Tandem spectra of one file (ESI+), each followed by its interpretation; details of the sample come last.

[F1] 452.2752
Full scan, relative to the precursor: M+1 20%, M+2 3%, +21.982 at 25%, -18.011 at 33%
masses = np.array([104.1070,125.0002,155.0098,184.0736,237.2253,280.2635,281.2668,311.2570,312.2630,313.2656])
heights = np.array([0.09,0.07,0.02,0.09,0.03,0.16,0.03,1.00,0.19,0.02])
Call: The ion is C21H43NO7P+. Confidence 1.00. It comes off at 745 s. Energy setting: 15.
Assigned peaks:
m/z 104.1070 C5H14NO+
m/z 125.0002 C2H6O4P+
m/z 184.0736 C5H15NO4P+
m/z 280.2635 C18H34NO+
m/z 311.2570 C19H35O3+

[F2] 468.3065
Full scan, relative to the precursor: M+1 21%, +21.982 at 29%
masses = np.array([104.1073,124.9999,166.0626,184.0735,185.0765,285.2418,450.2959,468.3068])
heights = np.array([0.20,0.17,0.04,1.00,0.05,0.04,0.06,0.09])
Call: Lipid: LPC 14:0 (C22H46NO7P, [M+H]+). Branching and the place of the chain on the backbone are not determined. It comes off at 735 s. Energy setting: 15.
Assigned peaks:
m/z 104.1073 C5H14NO+
m/z 124.9999 C2H6O4P+
m/z 166.0626 C5H13NO3P+
m/z 184.0735 C5H15NO4P+
m/z 285.2418 C17H33O3+
m/z 450.2959 C22H45NO6P+ (H2O lost)
m/z 468.3068 C22H47NO7P+ precursor

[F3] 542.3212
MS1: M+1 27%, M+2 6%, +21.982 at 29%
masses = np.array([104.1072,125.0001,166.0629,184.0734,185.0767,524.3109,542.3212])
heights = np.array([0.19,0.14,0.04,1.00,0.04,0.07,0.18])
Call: lysophosphatidylcholine; LPC 20:5; C28H48NO7P; [M+H]+. It comes off at 736 s. Energy setting: 15.
Assigned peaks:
m/z 104.1072 C5H14NO+
m/z 125.0001 C2H6O4P+
m/z 184.0734 C5H15NO4P+
m/z 524.3109 C28H47NO6P+ (H2O lost)
m/z 542.3212 C28H49NO7P+ precursor

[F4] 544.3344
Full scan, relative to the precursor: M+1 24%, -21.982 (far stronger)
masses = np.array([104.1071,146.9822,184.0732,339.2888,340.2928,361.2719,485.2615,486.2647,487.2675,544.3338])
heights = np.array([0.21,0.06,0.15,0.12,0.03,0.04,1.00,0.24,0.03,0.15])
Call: Ion C26H52NNaO7P+, likely [M+Na]+ of C26H52NO7P; structure open. Likely class: Glycerophospholipids. Confidence 0.98. It comes off at 783 s. Energy setting: 15.
Assigned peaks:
m/z 104.1071 C5H14NO+
m/z 146.9822 C2H5NaO4P+
m/z 485.2615 C23H43NaO7P+ (C3H9N lost)
m/z 544.3338 C26H52NNaO7P+ precursor

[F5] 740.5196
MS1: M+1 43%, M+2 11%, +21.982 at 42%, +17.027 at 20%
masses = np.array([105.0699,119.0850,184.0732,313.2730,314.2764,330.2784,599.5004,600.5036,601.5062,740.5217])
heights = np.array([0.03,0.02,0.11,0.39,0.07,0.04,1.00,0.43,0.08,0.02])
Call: The ion is C41H75NO8P+. Likely class: Glycerophospholipids. Confidence 1.00. It comes off at 878 s. Energy setting: 15.
Assigned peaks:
m/z 184.0732 C5H15NO4P+
m/z 313.2730 C19H37O3+
m/z 599.5004 C39H67O4+
m/z 740.5217 C41H75NO8P+ precursor

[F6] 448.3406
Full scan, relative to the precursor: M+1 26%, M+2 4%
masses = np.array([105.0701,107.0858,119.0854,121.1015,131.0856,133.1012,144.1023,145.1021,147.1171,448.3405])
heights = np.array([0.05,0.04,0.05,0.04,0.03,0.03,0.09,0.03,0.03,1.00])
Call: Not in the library, but it fragments like FA 20:4 amide of gamma-aminobutyric acid offset by +58.0419 = +C3H6O. Ion C27H46NO4+, neutral C27H45NO4. The link is tentative. It comes off at 740 s. Energy setting: 15.
Assigned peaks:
m/z 105.0701 C8H9+
m/z 107.0858 C8H11+
m/z 119.0854 C9H11+
m/z 121.1015 C9H13+
m/z 131.0856 C10H11+
m/z 133.1012 C10H13+
m/z 144.1023 C7H14NO2+
m/z 145.1021 C11H13+
m/z 147.1171 C11H15+
m/z 448.3405 C27H46NO4+ precursor

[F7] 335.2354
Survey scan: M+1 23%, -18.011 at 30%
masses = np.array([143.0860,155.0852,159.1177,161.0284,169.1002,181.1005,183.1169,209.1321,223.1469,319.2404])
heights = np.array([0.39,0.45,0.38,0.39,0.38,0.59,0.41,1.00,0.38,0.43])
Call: The ion is C24H31O+. This ion alone may not settle the call. Confidence 0.95. It comes off at 675 s. Energy setting: 15.
Assigned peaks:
m/z 143.0860 C11H11+
m/z 155.0852 C12H11+
m/z 159.1177 C12H15+
m/z 181.1005 C14H13+
m/z 183.1169 C14H15+
m/z 209.1321 C16H17+
m/z 223.1469 C17H19+

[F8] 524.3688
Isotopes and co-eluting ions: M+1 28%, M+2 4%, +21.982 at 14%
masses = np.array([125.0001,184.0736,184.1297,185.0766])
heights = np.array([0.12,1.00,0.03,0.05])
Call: The ion is C26H55NO7P+. Likely class: Glycerophospholipids. Confidence 1.00. It comes off at 804 s. Energy setting: 15.
Assigned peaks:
m/z 125.0001 C2H6O4P+
m/z 184.0736 C5H15NO4P+

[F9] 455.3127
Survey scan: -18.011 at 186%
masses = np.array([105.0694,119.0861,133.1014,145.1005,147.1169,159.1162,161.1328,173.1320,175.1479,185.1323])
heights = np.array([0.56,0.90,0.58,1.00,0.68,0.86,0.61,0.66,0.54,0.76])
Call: The ion is C29H43O4+. Confidence 1.00. It comes off at 689 s. Energy setting: 15.
Assigned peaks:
m/z 105.0694 C8H9+
m/z 119.0861 C9H11+
m/z 133.1014 C10H13+
m/z 145.1005 C11H13+
m/z 147.1169 C11H15+
m/z 159.1162 C12H15+
m/z 161.1328 C12H17+
m/z 173.1320 C13H17+
m/z 175.1479 C13H19+
m/z 185.1323 C14H17+

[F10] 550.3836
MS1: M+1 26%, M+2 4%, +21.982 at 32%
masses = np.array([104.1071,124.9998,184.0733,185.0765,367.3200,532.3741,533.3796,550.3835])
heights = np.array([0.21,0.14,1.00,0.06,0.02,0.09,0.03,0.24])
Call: [M+H]+ of LPC 20:1, C28H56NO7P (rule-based lipid annotation). It comes off at 824 s. Energy setting: 15.
Assigned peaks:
m/z 104.1071 C5H14NO+
m/z 124.9998 C2H6O4P+
m/z 184.0733 C5H15NO4P+
m/z 532.3741 C28H55NO6P+ (H2O lost)
m/z 550.3835 C28H57NO7P+ precursor

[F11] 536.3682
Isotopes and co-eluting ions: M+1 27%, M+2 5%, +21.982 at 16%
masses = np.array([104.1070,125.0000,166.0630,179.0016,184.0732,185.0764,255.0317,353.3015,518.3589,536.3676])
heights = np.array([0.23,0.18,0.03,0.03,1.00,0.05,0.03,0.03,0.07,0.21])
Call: LPC 19:1, C27H54NO7P, [M+H]+; lysophosphatidylcholine by its class-specific fragments. It comes off at 799 s. Energy setting: 15.
Assigned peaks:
m/z 104.1070 C5H14NO+
m/z 125.0000 C2H6O4P+
m/z 184.0732 C5H15NO4P+
m/z 518.3589 C27H53NO6P+ (H2O lost)
m/z 536.3676 C27H55NO7P+ precursor

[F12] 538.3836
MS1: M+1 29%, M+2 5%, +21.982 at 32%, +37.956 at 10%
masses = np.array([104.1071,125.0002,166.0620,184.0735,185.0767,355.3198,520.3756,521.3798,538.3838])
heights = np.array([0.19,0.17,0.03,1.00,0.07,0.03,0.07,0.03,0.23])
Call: Lipid: LPC 19:0 (C27H56NO7P, [M+H]+). It comes off at 845 s. Energy setting: 15.
Assigned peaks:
m/z 104.1071 C5H14NO+
m/z 125.0002 C2H6O4P+
m/z 184.0735 C5H15NO4P+
m/z 520.3756 C27H55NO6P+ (H2O lost)
m/z 538.3838 C27H57NO7P+ precursor

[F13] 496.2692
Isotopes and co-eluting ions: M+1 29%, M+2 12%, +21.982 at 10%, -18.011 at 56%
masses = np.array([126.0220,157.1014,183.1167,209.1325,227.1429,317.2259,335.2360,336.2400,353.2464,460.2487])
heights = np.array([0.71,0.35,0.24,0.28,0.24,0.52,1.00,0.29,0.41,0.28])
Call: The ion is C26H42NO6S+. Confidence 1.00. It comes off at 636 s. Energy setting: 15.
Assigned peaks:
m/z 126.0220 C2H8NO3S+
m/z 157.1014 C12H13+
m/z 183.1167 C14H15+
m/z 209.1325 C16H17+
m/z 227.1429 C16H19O+
m/z 317.2259 C24H29+
m/z 335.2360 C24H31O+
m/z 353.2464 C24H33O2+

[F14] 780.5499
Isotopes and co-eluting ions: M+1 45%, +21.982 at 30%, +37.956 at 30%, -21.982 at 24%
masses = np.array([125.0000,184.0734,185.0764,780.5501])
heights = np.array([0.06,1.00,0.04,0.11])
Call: The ion is C42H80NNaO8P+. This ion alone may not settle the call. Confidence 0.92. It comes off at 931 s. Energy setting: 15.

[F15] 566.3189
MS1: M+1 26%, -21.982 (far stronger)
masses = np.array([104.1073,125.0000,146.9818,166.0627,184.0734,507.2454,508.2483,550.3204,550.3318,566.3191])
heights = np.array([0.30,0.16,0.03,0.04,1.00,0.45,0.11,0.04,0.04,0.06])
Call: The ion is C28H50NNaO7P+. Likely class: Glycerophospholipids. Confidence 1.00. It comes off at 759 s. Energy setting: 15.
Assigned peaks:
m/z 104.1073 C5H14NO+
m/z 566.3191 C28H50NNaO7P+ precursor

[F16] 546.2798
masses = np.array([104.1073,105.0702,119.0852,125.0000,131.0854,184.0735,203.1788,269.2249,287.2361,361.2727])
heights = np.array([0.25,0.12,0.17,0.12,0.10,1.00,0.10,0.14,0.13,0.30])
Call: Ion C26H45NO9P+, likely [M+H]+ of C26H44NO9P; structure open. Likely class: Glycerophospholipids. Confidence 0.93. It comes off at 797 s. Energy setting: 15.
Assigned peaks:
m/z 104.1073 C5H14NO+
m/z 105.0702 C8H9+
m/z 119.0852 C9H11+
m/z 125.0000 C2H6O4P+
m/z 131.0854 C10H11+
m/z 184.0735 C5H15NO4P+
m/z 203.1788 C15H23+
m/z 287.2361 C20H31O+
m/z 361.2727 C23H37O3+

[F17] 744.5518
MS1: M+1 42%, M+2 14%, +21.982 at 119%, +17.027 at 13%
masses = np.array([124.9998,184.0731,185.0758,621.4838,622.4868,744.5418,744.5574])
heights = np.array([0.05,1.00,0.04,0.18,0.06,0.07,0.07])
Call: The ion is C41H79NO8P+. Likely class: Glycerophospholipids. Confidence 1.00. It comes off at 891 s. Energy setting: 15.
Assigned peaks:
m/z 124.9998 C2H6O4P+
m/z 184.0731 C5H15NO4P+
m/z 621.4838 C34H70O7P+
m/z 744.5574 C41H79NO8P+ precursor

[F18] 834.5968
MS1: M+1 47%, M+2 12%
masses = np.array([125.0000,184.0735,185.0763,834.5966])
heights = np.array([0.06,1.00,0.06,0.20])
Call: Lipid PC 40:6 (C48H84NO8P, [M+H]+); chains and positions are not fixed. Confidence 0.98. It comes off at 904 s. Energy setting: 15.
Assigned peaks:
m/z 125.0000 C2H6O4P+
m/z 184.0735 C5H15NO4P+
m/z 834.5966 C48H85NO8P+ precursor

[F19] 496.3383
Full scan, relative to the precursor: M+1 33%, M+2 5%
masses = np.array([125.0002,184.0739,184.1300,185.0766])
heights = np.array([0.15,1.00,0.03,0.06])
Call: The ion is C24H51NO7P+. Likely class: Glycerophospholipids. Confidence 0.99. It comes off at 765 s. Energy setting: 15.
Assigned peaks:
m/z 125.0002 C2H6O4P+
m/z 184.0739 C5H15NO4P+

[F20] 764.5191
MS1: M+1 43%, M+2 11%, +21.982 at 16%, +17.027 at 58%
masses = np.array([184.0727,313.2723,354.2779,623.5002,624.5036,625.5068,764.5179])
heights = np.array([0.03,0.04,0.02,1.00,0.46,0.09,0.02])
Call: Level 3: PE 38:6 | C43H74NO8P | [M+H]+. It comes off at 806 s. Energy setting: 15.

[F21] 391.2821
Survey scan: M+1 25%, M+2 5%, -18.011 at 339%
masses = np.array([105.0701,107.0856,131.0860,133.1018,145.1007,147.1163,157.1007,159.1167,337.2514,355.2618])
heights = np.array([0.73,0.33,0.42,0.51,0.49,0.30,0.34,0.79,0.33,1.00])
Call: Ion C24H39O4+, likely [M+H]+ of C24H38O4; structure open. Likely class: Steroids and steroid derivatives. Confidence 0.77. It comes off at 676 s. Energy setting: 15.
Ranked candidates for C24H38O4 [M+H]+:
CC(CCC(=O)O)C1CCC2C3CC(=O)C4CC(O)CCC4(C)C3CCC12C, p=0.09
3beta,7beta-Dihydroxychol-5-en-24-oic Acid, CC(CCC(=O)O)C1CCC2C3C(O)C=C4CC(O)CCC4(C)C3CCC12C, p=0.05
something else, p=0.86
Assigned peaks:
m/z 105.0701 C8H9+
m/z 107.0856 C8H11+
m/z 131.0860 C10H11+
m/z 133.1018 C10H13+
m/z 145.1007 C11H13+
m/z 147.1163 C11H15+
m/z 157.1007 C12H13+
m/z 159.1167 C12H15+
m/z 337.2514 C24H33O+ (3 H2O lost)
m/z 355.2618 C24H35O2+ (2 H2O lost)

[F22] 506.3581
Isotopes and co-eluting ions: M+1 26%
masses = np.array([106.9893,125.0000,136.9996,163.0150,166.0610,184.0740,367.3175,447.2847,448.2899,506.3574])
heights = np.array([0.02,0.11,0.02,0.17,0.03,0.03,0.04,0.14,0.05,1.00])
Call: C26H52NO6P, [M+H]+: LPC O-18:2 or an isomer (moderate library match). Compound class: ether lysophosphatidylcholine. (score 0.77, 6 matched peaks). It comes off at 817 s. Energy setting: 15.
Assigned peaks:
m/z 125.0000 C2H6O4P+
m/z 163.0150 C5H8O4P+
m/z 184.0740 C5H15NO4P+
m/z 447.2847 C23H44O6P+ (C3H9N lost)
m/z 506.3574 C26H53NO6P+ precursor

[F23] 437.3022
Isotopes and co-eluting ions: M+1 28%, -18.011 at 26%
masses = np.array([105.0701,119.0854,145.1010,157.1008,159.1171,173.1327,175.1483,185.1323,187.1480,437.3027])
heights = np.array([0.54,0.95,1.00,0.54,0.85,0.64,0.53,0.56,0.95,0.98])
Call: Ion formula probably C29H41O3+. Confidence 0.86. It comes off at 688 s. Energy setting: 15.
Assigned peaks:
m/z 105.0701 C8H9+
m/z 119.0854 C9H11+
m/z 145.1010 C11H13+
m/z 157.1008 C12H13+
m/z 159.1171 C12H15+
m/z 173.1327 C13H17+
m/z 175.1483 C13H19+
m/z 185.1323 C14H17+
m/z 187.1480 C14H19+
m/z 437.3027 C29H41O3+ precursor

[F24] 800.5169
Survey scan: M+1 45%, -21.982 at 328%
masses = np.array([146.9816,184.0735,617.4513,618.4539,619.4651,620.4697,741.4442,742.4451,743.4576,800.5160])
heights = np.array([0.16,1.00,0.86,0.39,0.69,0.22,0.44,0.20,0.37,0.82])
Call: The ion is C44H76NNaO8P+. Likely class: Glycerophospholipids. Confidence 0.98. It comes off at 861 s. Energy setting: 15.
Assigned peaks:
m/z 146.9816 C2H5NaO4P+
m/z 741.4442 C41H67NaO8P+ (C3H9N lost)
m/z 800.5160 C44H76NNaO8P+ precursor

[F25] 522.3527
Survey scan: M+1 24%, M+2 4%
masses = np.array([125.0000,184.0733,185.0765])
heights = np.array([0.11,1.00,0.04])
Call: The ion is C26H53NO7P+. Likely class: Glycerophospholipids. Confidence 1.00. It comes off at 775 s. Energy setting: 15.
Assigned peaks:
m/z 125.0000 C2H6O4P+
m/z 184.0733 C5H15NO4P+

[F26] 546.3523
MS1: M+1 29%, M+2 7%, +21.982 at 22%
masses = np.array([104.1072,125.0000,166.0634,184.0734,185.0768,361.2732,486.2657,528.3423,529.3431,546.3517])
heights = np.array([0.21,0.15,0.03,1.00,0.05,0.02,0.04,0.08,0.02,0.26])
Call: Fragments are those of a lysophosphatidylcholine. Mass fits LPC 20:3, C28H52NO7P, as [M+H]+. It comes off at 778 s. Energy setting: 15.
Assigned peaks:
m/z 104.1072 C5H14NO+
m/z 125.0000 C2H6O4P+
m/z 184.0734 C5H15NO4P+
m/z 528.3423 C28H51NO6P+ (H2O lost)
m/z 546.3517 C28H53NO7P+ precursor

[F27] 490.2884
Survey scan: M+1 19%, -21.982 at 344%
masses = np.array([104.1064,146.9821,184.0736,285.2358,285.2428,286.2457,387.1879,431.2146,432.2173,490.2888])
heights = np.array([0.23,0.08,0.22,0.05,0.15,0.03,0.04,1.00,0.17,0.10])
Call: C22H46NO7P, [M+Na]+: LPC 14:0 or an isomer (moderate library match). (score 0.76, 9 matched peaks). It comes off at 736 s. Energy setting: 15.
Assigned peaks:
m/z 104.1064 C5H14NO+
m/z 146.9821 C2H5NaO4P+
m/z 285.2428 C17H33O3+
m/z 431.2146 C19H37NaO7P+ (C3H9N lost)
m/z 490.2888 C22H46NNaO7P+ precursor

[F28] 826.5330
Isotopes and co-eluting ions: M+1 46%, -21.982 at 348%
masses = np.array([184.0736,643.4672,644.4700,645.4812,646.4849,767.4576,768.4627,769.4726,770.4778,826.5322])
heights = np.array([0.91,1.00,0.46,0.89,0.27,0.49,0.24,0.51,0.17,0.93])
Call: The ion is C46H78NNaO8P+. This ion alone may not settle the call. Confidence 0.90. It comes off at 881 s. Energy setting: 15.

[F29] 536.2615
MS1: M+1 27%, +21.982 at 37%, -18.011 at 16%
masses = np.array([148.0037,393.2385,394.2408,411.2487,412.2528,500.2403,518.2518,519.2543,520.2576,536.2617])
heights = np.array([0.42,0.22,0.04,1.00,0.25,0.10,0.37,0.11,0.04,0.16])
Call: [M+Na]+ of C26H43NO7S; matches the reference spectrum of CC(CCC(=O)NCCS(=O)(=O)O)C1CCC2C3C(O)CC4CC(=O)CCC4(C)C3CC(O)C12C. It comes off at 637 s. Energy setting: 15.
Assigned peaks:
m/z 411.2487 C24H36NaO4+
m/z 536.2617 C26H43NNaO7S+ precursor

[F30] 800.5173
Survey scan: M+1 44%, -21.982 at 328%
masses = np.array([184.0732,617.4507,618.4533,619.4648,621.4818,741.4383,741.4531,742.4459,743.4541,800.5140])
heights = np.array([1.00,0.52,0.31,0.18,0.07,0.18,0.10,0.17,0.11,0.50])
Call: The ion is C44H76NNaO8P+. Likely class: Glycerophospholipids. Confidence 0.98. It comes off at 836 s. Energy setting: 15.
Assigned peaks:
m/z 742.4459 C40H66NNaO8P+ (C4H10 lost)
m/z 743.4541 C40H67NNaO8P+•
m/z 800.5140 C44H76NNaO8P+ precursor

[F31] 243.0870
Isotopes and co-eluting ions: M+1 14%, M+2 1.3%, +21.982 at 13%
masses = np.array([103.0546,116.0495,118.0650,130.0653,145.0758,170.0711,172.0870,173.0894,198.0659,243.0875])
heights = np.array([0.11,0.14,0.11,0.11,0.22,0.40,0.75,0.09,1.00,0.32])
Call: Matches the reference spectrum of lumichrome. Formula C12H10N4O2, ion [M+H]+, structure c1(C)cc2nc3[nH]c(=O)[nH]c(=O)c3nc2cc1C. Compound class: Pteridines and derivatives. It comes off at 578 s. Energy setting: 15.
Assigned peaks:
m/z 103.0546 C8H7+
m/z 116.0495 C8H6N+
m/z 118.0650 C8H8N+
m/z 130.0653 C9H8N+
m/z 145.0758 C9H9N2+ (C3H2N2O2 lost)
m/z 170.0711 C10H8N3+ (C2H3NO2 lost)
m/z 172.0870 C10H10N3+ (C2HNO2 lost)
m/z 198.0659 C11H8N3O+ (CH3NO lost)
m/z 243.0875 C12H11N4O2+ precursor

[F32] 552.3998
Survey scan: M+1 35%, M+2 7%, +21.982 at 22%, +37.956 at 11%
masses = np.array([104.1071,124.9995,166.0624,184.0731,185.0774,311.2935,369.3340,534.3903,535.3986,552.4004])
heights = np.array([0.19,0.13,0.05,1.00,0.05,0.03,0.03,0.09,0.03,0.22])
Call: Lipid: LPC 20:0 (C28H58NO7P, [M+H]+). The spectrum gives chain length, not branching or attachment site. It comes off at 890 s. Energy setting: 15.
Assigned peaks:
m/z 104.1071 C5H14NO+
m/z 124.9995 C2H6O4P+
m/z 166.0624 C5H13NO3P+
m/z 184.0731 C5H15NO4P+
m/z 534.3903 C28H57NO6P+ (H2O lost)
m/z 552.4004 C28H59NO7P+ precursor

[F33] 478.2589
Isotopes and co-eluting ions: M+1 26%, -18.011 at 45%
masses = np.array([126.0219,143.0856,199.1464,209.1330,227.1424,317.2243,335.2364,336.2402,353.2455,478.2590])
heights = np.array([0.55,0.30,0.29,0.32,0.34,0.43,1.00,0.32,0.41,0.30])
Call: The ion is C26H40NO5S+. Likely class: Steroids and steroid derivatives. Confidence 1.00. It comes off at 637 s. Energy setting: 15.
Assigned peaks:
m/z 126.0219 C2H8NO3S+
m/z 143.0856 C11H11+
m/z 209.1330 C16H17+
m/z 227.1424 C16H19O+
m/z 335.2364 C24H31O+
m/z 478.2590 C26H40NO5S+ precursor

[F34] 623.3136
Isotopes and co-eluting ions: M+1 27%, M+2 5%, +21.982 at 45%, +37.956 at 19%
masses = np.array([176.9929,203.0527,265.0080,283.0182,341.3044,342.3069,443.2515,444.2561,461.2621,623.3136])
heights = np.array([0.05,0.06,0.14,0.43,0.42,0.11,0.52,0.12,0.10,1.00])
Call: Lipid LPI 18:0 (C27H53O12P, [M+Na]+); chains and positions are not fixed. Confidence 0.92. It comes off at 933 s. Energy setting: 15.
Assigned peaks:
m/z 176.9929 C3H7NaO5P+
m/z 203.0527 C6H12NaO6+
m/z 265.0080 C6H11NaO8P+
m/z 283.0182 C6H13NaO9P+
m/z 341.3044 C21H41O3+
m/z 443.2515 C21H41NaO6P+
m/z 461.2621 C21H43NaO7P+
m/z 623.3136 C27H53NaO12P+ precursor

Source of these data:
Instrument: Waters SYNAPT G2-S
